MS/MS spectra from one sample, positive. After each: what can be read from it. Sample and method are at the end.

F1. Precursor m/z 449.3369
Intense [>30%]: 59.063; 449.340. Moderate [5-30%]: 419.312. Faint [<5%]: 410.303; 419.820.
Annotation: Unknown. Retention time: 7.3 min.

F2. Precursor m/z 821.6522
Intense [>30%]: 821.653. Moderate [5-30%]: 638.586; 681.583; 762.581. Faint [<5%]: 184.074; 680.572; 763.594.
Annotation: Ion C46H91N2NaO6P+, likely [M+Na]+ of C46H91N2O6P; structure open. Likely class: Sphingolipids. Retention time: 7.4 min.
Peaks: 821.653 C46H91N2NaO6P+ precursor | 763.594 C44H85NaO6P+ (C2H6N2 lost) | 762.581 C43H82NNaO6P+ (C3H9N lost)

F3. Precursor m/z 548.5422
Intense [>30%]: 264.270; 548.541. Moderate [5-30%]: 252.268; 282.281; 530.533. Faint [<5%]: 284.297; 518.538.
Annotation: The ion is C36H70NO2+. Another ion of the same compound would help confirm this. Retention time: 7.4 min.
Peaks: 548.541 C36H70NO2+ precursor | 264.270 C18H34N+ | 252.268 C17H34N+

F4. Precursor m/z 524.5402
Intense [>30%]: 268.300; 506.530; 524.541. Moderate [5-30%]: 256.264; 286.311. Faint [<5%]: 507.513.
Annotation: Ion C34H70NO2+, likely [M+H]+ of C34H69NO2; structure open. Retention time: 7.5 min.
Candidates for C34H69NO2 [M+H]+, with the chance of each: N-[(2S,3R)-3-hydroxyoctadecan-2-yl]hexadecanamide, CCCCCCCCCCCCCCCC(=O)NC(C)C(O)CCCCCCCCCCCCCCC 0.30 | other 0.70
Peaks: 524.541 C34H70NO2+ precursor | 506.530 C34H68NO+ (H2O lost) | 286.311 C18H40NO+ | 268.300 C18H38N+ | 256.264 C16H34NO+

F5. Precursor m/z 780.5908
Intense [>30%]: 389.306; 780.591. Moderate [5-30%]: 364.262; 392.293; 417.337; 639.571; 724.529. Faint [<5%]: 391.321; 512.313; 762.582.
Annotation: Ion C45H83NO7P+, likely [M+H]+ of C45H82NO7P; structure open. Likely class: Glycerophospholipids. Retention time: 7.5 min.
Peaks: 780.591 C45H83NO7P+ precursor | 762.582 C45H81NO6P+ (H2O lost) | 724.529 C41H75NO7P+ (C4H8 lost) | 639.571 C43H75O3+ | 512.313 C27H47NO6P+ | 417.337 C27H45O3+ | 391.321 C25H43O3+ | 389.306 C25H41O3+

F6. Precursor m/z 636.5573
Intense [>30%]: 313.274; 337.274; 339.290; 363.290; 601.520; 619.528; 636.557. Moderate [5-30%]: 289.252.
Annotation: Lipid: DG 36:3 (C39H70O5, [M+NH4]+). Retention time: 7.7 min.
Peaks: 636.557 C39H74NO5+ precursor | 619.528 C39H71O5+ (NH3 lost) | 601.520 C39H69O4+ (H2O + NH3 lost) | 363.290 C23H39O3+ | 339.290 C21H39O3+ | 337.274 C21H37O3+ | 313.274 C19H37O3+ | 289.252 C20H33O+

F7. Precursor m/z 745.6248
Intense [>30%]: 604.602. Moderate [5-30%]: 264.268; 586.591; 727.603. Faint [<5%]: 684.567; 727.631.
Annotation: Ion C42H86N2O6P+, likely [M+H]+ of C42H85N2O6P; structure open. Likely class: Organic phosphoric acids and derivatives. Retention time: 7.7 min.
Peaks: 604.602 C40H78NO2+ | 586.591 C40H76NO+ | 264.268 C18H34N+

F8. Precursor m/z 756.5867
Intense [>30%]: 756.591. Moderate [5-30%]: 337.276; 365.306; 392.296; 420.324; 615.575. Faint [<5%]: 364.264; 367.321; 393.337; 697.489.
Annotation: Ion C43H83NO7P+, likely [M+H]+ of C43H82NO7P; structure open. Likely class: Glycerophospholipids. Retention time: 7.8 min.
Peaks: 756.591 C43H83NO7P+ precursor | 615.575 C41H75O3+ | 420.324 C22H47NO4P+ | 393.337 C25H45O3+ | 392.296 C27H38NO+ | 367.321 C23H43O3+ | 365.306 C23H41O3+ | 364.264 C25H34NO+

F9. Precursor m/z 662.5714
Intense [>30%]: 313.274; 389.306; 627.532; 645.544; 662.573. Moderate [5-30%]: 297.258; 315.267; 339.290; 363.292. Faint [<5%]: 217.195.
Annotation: Level 3: DG 16:0_22:4 | C41H72O5 | [M+NH4]+. Retention time: 7.9 min.
Peaks: 662.573 C41H76NO5+ precursor | 645.544 C41H73O5+ (NH3 lost) | 627.532 C41H71O4+ (H2O + NH3 lost) | 389.306 C25H41O3+ | 363.292 C26H37N+• | 339.290 C21H39O3+ | 315.267 C22H35O+ | 313.274 C19H37O3+ | 297.258 C22H33+ | 217.195 C16H25+

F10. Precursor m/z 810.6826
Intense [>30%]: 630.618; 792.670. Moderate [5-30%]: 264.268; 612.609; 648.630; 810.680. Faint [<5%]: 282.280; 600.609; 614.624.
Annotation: The ion is C48H92NO8+. Likely class: Sphingolipids. Retention time: 7.9 min.
Peaks: 810.680 C48H92NO8+ precursor | 792.670 C48H90NO7+ (H2O lost) | 648.630 C42H82NO3+ | 630.618 C42H80NO2+ | 612.609 C42H78NO+ | 264.268 C18H34N+

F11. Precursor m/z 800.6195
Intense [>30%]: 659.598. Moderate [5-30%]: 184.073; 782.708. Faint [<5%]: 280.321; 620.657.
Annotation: The ion is C45H87NO8P+. Likely class: Glycerophospholipids. Retention time: 7.9 min.
Peaks: 659.598 C43H79O4+ | 184.073 C5H15NO4P+

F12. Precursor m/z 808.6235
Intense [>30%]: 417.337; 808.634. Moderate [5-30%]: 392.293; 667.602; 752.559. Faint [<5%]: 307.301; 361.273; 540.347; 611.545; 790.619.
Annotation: Ion C47H87NO7P+, likely [M+H]+ of C47H86NO7P; structure open. Likely class: Glycerophospholipids. Retention time: 8.0 min.
Peaks: 752.559 C43H79NO7P+ (C4H8 lost) | 667.602 C45H79O3+ | 540.347 C29H51NO6P+ | 417.337 C27H45O3+ | 361.273 C23H37O3+

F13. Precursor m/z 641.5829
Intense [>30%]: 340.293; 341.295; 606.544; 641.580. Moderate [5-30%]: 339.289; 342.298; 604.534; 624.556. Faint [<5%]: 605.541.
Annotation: The ion is C38H77N2O5+. Another ion of the same compound would help confirm this. Retention time: 8.0 min.
Peaks: 641.580 C38H77N2O5+ precursor | 624.556 C38H74NO5+ (NH3 lost) | 606.544 C38H72NO4+ (H2O + NH3 lost) | 341.295 C23H37N2+ | 339.289 C21H39O3+

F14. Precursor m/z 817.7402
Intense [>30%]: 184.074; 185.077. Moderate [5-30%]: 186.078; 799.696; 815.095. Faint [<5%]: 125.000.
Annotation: Unknown. Retention time: 8.1 min.

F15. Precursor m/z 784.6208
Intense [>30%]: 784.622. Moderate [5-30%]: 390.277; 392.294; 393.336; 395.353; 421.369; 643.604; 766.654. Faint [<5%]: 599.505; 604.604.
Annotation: The ion is C45H87NO7P+. Likely class: Glycerophospholipids. Retention time: 8.2 min.
Peaks: 784.622 C45H87NO7P+ precursor | 643.604 C43H79O3+ | 604.604 C40H78NO2+ | 421.369 C27H49O3+ | 395.353 C25H47O3+ | 393.336 C25H45O3+

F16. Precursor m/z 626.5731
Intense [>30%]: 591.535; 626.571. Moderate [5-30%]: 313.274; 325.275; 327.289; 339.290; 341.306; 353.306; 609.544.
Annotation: Fragments are those of a diacylglycerol. Mass fits DG 35:1, C38H72O5, as [M+NH4]+. Retention time: 8.2 min.
Peaks: 626.571 C38H76NO5+ precursor | 609.544 C38H73O5+ (NH3 lost) | 591.535 C38H71O4+ (H2O + NH3 lost) | 353.306 C22H41O3+ | 341.306 C21H41O3+ | 339.290 C21H39O3+ | 327.289 C20H39O3+ | 325.275 C20H37O3+ | 313.274 C19H37O3+

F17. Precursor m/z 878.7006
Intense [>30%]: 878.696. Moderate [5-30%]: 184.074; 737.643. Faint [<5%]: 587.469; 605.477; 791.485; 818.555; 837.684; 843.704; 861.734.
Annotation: Level 3: PC O-44:5 | C52H96NO7P | [M+H]+. Retention time: 8.2 min.
Peaks: 878.696 C52H97NO7P+ precursor | 184.074 C5H15NO4P+

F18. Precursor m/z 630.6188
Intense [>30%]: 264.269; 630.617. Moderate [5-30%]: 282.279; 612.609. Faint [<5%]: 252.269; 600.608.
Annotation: The ion is C42H80NO2+. Likely class: Sphingolipids. Retention time: 8.5 min.
Peaks: 612.609 C42H78NO+ (H2O lost) | 600.608 C41H78NO+ (CH2O lost) | 282.279 C18H36NO+ | 264.269 C18H34N+ | 252.269 C17H34N+

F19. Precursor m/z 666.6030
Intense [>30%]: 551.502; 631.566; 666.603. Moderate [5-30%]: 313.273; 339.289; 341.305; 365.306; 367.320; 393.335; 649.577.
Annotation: Lipid: DG 38:2 (C41H76O5, [M+NH4]+). Sum composition; the individual chains are not resolved. Retention time: 8.5 min.
Peaks: 666.603 C41H80NO5+ precursor | 649.577 C41H77O5+ (NH3 lost) | 631.566 C41H75O4+ (H2O + NH3 lost) | 551.502 C35H67O4+ | 393.335 C25H45O3+ | 367.320 C23H43O3+ | 365.306 C23H41O3+ | 341.305 C21H41O3+ | 339.289 C21H39O3+ | 313.273 C19H37O3+

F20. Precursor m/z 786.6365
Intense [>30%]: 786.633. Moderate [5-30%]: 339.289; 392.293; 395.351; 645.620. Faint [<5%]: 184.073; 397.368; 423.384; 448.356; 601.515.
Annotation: The ion is C45H89NO7P+. Likely class: Glycerophospholipids. Retention time: 8.5 min.
Peaks: 786.633 C45H89NO7P+ precursor | 645.620 C43H81O3+ | 448.356 C24H51NO4P+ | 423.384 C27H51O3+ | 397.368 C25H49O3+ | 395.351 C25H47O3+ | 339.289 C21H39O3+ | 184.073 C5H15NO4P+

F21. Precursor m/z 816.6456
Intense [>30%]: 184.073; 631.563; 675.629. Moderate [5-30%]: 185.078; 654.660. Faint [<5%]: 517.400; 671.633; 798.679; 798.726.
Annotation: Precursor ion composition C46H91NO8P+; no structure assigned. Retention time: 8.6 min.
Peaks: 675.629 C44H83O4+ | 631.563 C41H75O4+ | 517.400 C29H58O5P+ | 184.073 C5H15NO4P+

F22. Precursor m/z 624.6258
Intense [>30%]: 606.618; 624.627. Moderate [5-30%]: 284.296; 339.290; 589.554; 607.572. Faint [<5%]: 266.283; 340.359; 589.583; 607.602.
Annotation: Tentative: Cer 40:0;O2 (C40H81NO3, [M+H]+). (ceramide). Retention time: 8.6 min.
Peaks: 624.627 C40H82NO3+ precursor | 606.618 C40H80NO2+ (H2O lost) | 340.359 C22H46NO+ | 284.296 C18H38NO+ | 266.283 C18H36N+

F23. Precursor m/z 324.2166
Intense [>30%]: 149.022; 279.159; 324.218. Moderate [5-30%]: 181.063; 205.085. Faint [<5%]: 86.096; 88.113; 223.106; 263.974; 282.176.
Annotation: The ion is C18H30NO4+. Retention time: 8.7 min.
Candidates for C18H26O4 [M+NH4]+, with the chance of each: Dipentyl phthalate, CCCCCOC(=O)c1ccccc1C(=O)OCCCCC 0.09 | 1-O-butyl 4-O-hexyl benzene-1,4-dicarboxylate, CCCCCCOC(=O)c1ccc(C(=O)OCCCC)cc1 0.05 | other 0.86
Peaks: 324.218 C18H30NO4+ precursor | 279.159 C16H23O4+ (C2H7N lost) | 149.022 C8H5O3+ | 86.096 C5H12N+

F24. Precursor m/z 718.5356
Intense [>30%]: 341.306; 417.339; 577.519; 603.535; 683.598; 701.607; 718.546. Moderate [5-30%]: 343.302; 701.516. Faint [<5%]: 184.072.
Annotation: [M+H]+ of PE 34:1, C39H76NO8P (rule-based lipid annotation). Sum composition; the individual chains are not resolved. Retention time: 8.8 min.
Peaks: 718.546 C39H77NO8P+ precursor | 701.516 C39H74O8P+ (NH3 lost) | 577.519 C37H69O4+ | 341.306 C21H41O3+

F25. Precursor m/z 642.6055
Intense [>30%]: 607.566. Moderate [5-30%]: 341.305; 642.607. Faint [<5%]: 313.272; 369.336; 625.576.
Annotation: Lipid: DG 18:0_18:0 (C39H76O5, [M+NH4]+). Retention time: 8.8 min.
Peaks: 642.607 C39H80NO5+ precursor | 607.566 C39H75O4+ (H2O + NH3 lost) | 369.336 C23H45O3+ | 341.305 C21H41O3+ | 313.272 C19H37O3+

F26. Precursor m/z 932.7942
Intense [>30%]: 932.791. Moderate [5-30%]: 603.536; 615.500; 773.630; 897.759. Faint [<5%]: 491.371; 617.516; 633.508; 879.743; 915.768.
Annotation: Ion formula probably C57H106NO8+. Retention time: 8.8 min.
Peaks: 932.791 C57H106NO8+ precursor | 915.768 C57H103O8+ (NH3 lost) | 897.759 C57H101O7+ (H2O + NH3 lost) | 879.743 C57H99O6+ (2 H2O + NH3 lost) | 773.630 C48H85O7+ | 633.508 C39H69O6+ | 617.516 C39H69O5+ | 615.500 C39H67O5+ | 603.536 C39H71O4+ | 491.371 C30H51O5+

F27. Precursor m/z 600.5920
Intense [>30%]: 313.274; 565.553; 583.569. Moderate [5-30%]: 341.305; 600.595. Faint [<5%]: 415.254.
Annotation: Ion C37H78NO4+, likely [M+NH4]+ of C37H74O4; structure open. Likely class: Glycerolipids. Retention time: 8.8 min.
Peaks: 600.595 C37H78NO4+ precursor | 583.569 C37H75O4+ (NH3 lost) | 565.553 C37H73O3+ (H2O + NH3 lost) | 313.274 C19H37O3+

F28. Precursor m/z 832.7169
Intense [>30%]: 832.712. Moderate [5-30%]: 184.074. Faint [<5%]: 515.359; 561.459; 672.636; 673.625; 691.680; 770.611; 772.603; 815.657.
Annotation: Lipid: PC O-40:0 (C48H98NO7P, [M+H]+). Retention time: 8.9 min.
Peaks: 832.712 C48H99NO7P+ precursor | 673.625 C41H86O4P+ | 184.074 C5H15NO4P+

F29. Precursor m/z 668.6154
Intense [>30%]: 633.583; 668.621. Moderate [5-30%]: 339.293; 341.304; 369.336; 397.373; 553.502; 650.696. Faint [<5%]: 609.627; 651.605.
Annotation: Ion C41H82NO5+, likely [M+NH4]+ of C41H78O5; structure open. Likely class: Glycerolipids. Retention time: 8.9 min.
Peaks: 668.621 C41H82NO5+ precursor | 633.583 C41H77O4+ (H2O + NH3 lost) | 369.336 C23H45O3+ | 341.304 C21H41O3+ | 339.293 C24H37N+•

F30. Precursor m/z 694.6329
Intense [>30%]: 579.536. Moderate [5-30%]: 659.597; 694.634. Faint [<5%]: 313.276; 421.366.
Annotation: Ion C43H84NO5+, likely [M+NH4]+ of C43H80O5; structure open. Likely class: Glycerolipids. Retention time: 8.9 min.
Peaks: 694.634 C43H84NO5+ precursor | 659.597 C43H79O4+ (H2O + NH3 lost) | 579.536 C37H71O4+

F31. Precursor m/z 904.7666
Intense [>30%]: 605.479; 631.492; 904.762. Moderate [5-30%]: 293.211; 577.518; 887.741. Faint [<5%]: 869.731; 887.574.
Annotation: C55H98O8, [M+NH4]+: TG 52:4;O2 or an isomer (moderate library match). Compound class: triacylglycerol. Retention time: 9.0 min.
Peaks: 904.762 C55H102NO8+ precursor | 631.492 C39H67O6+ | 605.479 C37H65O6+ | 577.518 C37H69O4+ | 293.211 C18H29O3+

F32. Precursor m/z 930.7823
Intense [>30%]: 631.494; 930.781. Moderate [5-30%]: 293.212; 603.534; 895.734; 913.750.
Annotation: Ion formula probably C57H104NO8+. Retention time: 9.0 min.
Peaks: 930.781 C57H104NO8+ precursor | 913.750 C57H101O8+ (NH3 lost) | 895.734 C57H99O7+ (H2O + NH3 lost) | 631.494 C39H67O6+ | 603.534 C39H71O4+ | 293.212 C18H29O3+

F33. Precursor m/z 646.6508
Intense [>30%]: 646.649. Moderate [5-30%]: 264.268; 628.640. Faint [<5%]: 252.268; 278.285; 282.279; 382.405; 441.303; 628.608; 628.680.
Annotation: The ion is C43H84NO2+. Likely class: Sphingolipids. Retention time: 9.1 min.
Peaks: 646.649 C43H84NO2+ precursor | 628.640 C43H82NO+ (H2O lost) | 382.405 C25H52NO+ | 282.279 C18H36NO+ | 278.285 C19H36N+ | 264.268 C18H34N+ | 252.268 C17H34N+

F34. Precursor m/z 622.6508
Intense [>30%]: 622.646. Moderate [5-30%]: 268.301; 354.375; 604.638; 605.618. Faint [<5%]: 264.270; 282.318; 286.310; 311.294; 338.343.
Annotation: Ion C41H84NO2+, likely [M+H]+ of C41H83NO2; structure open. Likely class: Fatty Acyls. Retention time: 9.1 min.
Candidates for C41H83NO2 [M+H]+, with the chance of each: CCCCCCCCCCCCCCCCCCCCCCC(=O)NC(C)C(O)CCCCCCCCCCCCCCC (in silico) 0.19 | other 0.81
Peaks: 622.646 C41H84NO2+ precursor | 604.638 C41H82NO+ (H2O lost) | 354.375 C23H48NO+ | 286.310 C18H40NO+ | 268.301 C18H38N+

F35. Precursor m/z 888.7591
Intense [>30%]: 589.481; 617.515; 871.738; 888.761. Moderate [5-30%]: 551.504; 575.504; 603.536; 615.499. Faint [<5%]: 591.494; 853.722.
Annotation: Ion C55H102NO7+, likely [M+NH4]+ of C55H98O7; structure open. Likely class: Glycerolipids. Retention time: 9.3 min.
Peaks: 888.761 C55H102NO7+ precursor | 871.738 C55H99O7+ (NH3 lost) | 617.515 C39H69O5+ | 615.499 C39H67O5+ | 603.536 C39H71O4+ | 591.494 C37H67O5+ | 589.481 C37H65O5+ | 575.504 C37H67O4+ | 551.504 C35H67O4+

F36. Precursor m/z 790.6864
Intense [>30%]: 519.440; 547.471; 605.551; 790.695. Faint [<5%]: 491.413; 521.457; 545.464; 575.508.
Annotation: Ion C49H92NO6+, likely [M+NH4]+ of C49H88O6; structure open. Likely class: Glycerolipids. Retention time: 9.6 min.
Peaks: 790.695 C49H92NO6+ precursor | 605.551 C39H73O4+ | 547.471 C35H63O4+ | 521.457 C33H61O4+ | 519.440 C33H59O4+

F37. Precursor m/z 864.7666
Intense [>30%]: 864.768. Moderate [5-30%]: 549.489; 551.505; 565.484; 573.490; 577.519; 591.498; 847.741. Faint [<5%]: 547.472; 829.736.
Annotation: The ion is C53H102NO7+. Likely class: Glycerolipids. Retention time: 9.6 min.
Peaks: 864.768 C53H102NO7+ precursor | 847.741 C53H99O7+ (NH3 lost) | 591.498 C37H67O5+ | 577.519 C37H69O4+ | 565.484 C35H65O5+ | 551.505 C35H67O4+ | 549.489 C35H65O4+ | 547.472 C35H63O4+

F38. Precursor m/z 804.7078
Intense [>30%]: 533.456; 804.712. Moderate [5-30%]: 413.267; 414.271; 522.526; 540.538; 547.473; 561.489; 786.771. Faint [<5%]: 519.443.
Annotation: The ion is C50H94NO6+. Likely class: Glycerolipids. Retention time: 9.7 min.
Peaks: 804.712 C50H94NO6+ precursor | 561.489 C36H65O4+ | 547.473 C35H63O4+ | 540.538 C34H70NO3+ | 533.456 C34H61O4+ | 522.526 C34H68NO2+ | 519.443 C33H59O4+ | 413.267 C26H37O4+

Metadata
Method: QTOF positive mode
Run type: pooled QC
Title: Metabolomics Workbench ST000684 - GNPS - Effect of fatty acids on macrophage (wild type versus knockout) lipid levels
